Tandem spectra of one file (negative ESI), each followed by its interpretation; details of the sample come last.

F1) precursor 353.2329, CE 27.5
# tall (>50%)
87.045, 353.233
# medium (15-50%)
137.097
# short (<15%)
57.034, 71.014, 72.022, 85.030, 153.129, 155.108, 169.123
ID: Ion C20H33O5-, likely [M-H]- of C20H34O5; structure open. Likely class: Prenol lipids.
Assigned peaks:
57.034 C3H5O-
71.014 C3H3O2-
85.030 C4H5O2-
87.045 C4H7O2-
137.097 C9H13O-
153.129 C10H17O-
155.108 C9H15O2-
169.123 C10H17O2-
353.233 C20H33O5- (precursor)

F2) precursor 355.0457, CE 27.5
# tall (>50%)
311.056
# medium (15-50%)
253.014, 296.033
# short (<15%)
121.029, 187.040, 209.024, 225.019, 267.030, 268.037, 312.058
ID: Ion C18H11O8-, likely [M-H]- of C18H12O8; structure open.
Assigned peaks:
121.029 C7H5O2-
187.040 C11H7O3-
311.056 C17H11O6- loss of CO2

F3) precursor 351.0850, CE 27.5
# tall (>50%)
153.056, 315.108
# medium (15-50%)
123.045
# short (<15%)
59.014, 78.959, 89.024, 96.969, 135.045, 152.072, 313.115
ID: Ion C14H20ClO8-, likely [M+Cl]- of C14H20O8; structure open.
Assigned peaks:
59.014 C2H3O2-
78.959 CClO2-
89.024 C3H5O3-
96.969 CH2ClO3-
123.045 C7H7O2-
135.045 C8H7O2-
153.056 C8H9O3-
Ranked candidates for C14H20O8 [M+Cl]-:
2-Hydroxy-4-(2-hydroxyethyl)phenyl-beta-D-glucopyranoside, OCCc1ccc(OC2OC(CO)C(O)C(O)C2O)c(O)c1: 0.19
Cimidahurinine, OCCc1ccc(O)c(OC2OC(CO)C(O)C(O)C2O)c1: 0.06
Hydroxytyrosol 1-O-glucoside, OCC1OC(OCCc2ccc(O)c(O)c2)C(O)C(O)C1O: 0.06
OCCc1ccc(OC2C(O)OC(CO)C(O)C2O)c(O)c1: 0.03
Grevilloside G, OCCc1cc(O)cc(OC2OC(CO)C(O)C(O)C2O)c1: 0.03
none of these: 0.63

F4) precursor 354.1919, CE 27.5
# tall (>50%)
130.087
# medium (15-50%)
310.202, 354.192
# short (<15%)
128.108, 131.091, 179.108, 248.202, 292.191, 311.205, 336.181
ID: Ion formula C18H28NO6-; adduct and structure open.
Assigned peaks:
130.087 C6H12NO2-
292.191 C17H26NO3- loss of CH2O3
310.202 C17H28NO4- loss of CO2
336.181 C18H26NO5- loss of H2O
354.192 C18H28NO6- (precursor)

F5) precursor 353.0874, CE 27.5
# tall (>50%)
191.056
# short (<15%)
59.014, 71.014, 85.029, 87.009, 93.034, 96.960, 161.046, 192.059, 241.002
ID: [M-H]- of Chlorogenic Acid (C16H18O9); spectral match. O=C(C=Cc1ccc(O)c(O)c1)OC1CC(O)(C(=O)O)CC(O)C1O The isomer 1-Caffeoylquinic acid (O=C(C=Cc1ccc(O)c(O)c1)OC1(C(=O)O)CC(O)C(O)C(O)C1) fits about as well. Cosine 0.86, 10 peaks.
Assigned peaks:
59.014 C2H3O2-
71.014 C3H3O2-
85.029 C4H5O2-
87.009 C3H3O3-
93.034 C6H5O-
191.056 C7H11O6-

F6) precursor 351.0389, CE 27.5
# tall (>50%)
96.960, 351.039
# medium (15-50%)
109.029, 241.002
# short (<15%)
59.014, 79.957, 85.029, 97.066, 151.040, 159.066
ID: Ion formula C12H15O10S-; adduct and structure open.
Assigned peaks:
96.960 HO4S-
97.066 C6H9O-
109.029 C6H5O2-
159.066 C7H11O4-
241.002 C6H9O8S-
351.039 C12H15O10S- (precursor)

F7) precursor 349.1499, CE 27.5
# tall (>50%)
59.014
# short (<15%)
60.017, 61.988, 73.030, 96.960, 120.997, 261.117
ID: Ion formula C15H25O9-; adduct and structure open.
Assigned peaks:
59.014 C2H3O2-

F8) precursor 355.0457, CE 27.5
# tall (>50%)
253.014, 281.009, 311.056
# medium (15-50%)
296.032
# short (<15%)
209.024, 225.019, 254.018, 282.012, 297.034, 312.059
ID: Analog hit: 7-[3,5-dihydroxy-4-(4-hydroxyphenyl)-2-methoxyphenyl]-3-methoxy-3,4-dihydrooxepine-2,5-dione | COc1c(C2=CC(=O)CC(OC)C(=O)O2)cc(O)c(-c2ccc(O)cc2)c1O | [M-H]- | delta -30.0470 | -C2H6. That gives C18H12O8 ([M-H]-). Treat the relationship as a lead only. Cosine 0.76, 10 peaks.
Assigned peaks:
311.056 C17H11O6- loss of CO2

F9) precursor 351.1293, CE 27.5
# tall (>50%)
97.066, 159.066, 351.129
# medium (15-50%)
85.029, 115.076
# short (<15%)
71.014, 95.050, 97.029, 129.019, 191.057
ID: Best ion formula, uncertain: C14H23O10-.
Assigned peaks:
71.014 C3H3O2-
85.029 C4H5O2-
95.050 C6H7O-
97.029 C5H5O2-
97.066 C6H9O-
115.076 C6H11O2-
129.019 C5H5O4-
159.066 C7H11O4-
191.057 C7H11O6-
351.129 C14H23O10- (precursor)

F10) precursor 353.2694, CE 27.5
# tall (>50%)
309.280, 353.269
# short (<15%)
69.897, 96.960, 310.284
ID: Ion C21H37O4-, likely [M-H]- of C21H38O4; structure open. Likely class: Fatty Acyls.
Assigned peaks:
309.280 C20H37O2- loss of CO2
353.269 C21H37O4- (precursor)

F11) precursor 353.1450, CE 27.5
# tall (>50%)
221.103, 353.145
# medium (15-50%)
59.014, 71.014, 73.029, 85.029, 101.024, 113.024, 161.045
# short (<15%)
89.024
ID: Ion C14H25O10-, likely [M-H]- of C14H26O10; structure open. Likely class: Organooxygen compounds.
Assigned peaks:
59.014 C2H3O2-
71.014 C3H3O2-
73.029 C3H5O2-
85.029 C4H5O2-
89.024 C3H5O3-
101.024 C4H5O3-
113.024 C5H5O3-
161.045 C6H9O5-
221.103 C9H17O6-
353.145 C14H25O10- (precursor)
Ranked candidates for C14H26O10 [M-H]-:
CCCOC1OC(CO)C(O)C(O)C1OC1OCC(O)C(O)C1O: 0.47
CC(C)OC1OC(COC2OCC(O)(CO)C2O)C(O)C(O)C1O: 0.15
none of these: 0.38

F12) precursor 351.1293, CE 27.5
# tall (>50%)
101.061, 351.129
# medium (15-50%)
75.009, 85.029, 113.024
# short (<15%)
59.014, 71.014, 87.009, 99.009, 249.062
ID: Ion C14H23O10-, likely [M-H]- of C14H24O10; structure open.
Assigned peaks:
59.014 C2H3O2-
71.014 C3H3O2-
75.009 C2H3O3-
85.029 C4H5O2-
87.009 C3H3O3-
99.009 C4H3O3-
101.061 C5H9O2-
113.024 C5H5O3-
249.062 C9H13O8-
351.129 C14H23O10- (precursor)

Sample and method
Source given for the study: Bassia scoparia
MS platform: Q Exactive
Dataset: Reference metabolome of Bassia scoparia, several tissues, redundant spectra removed
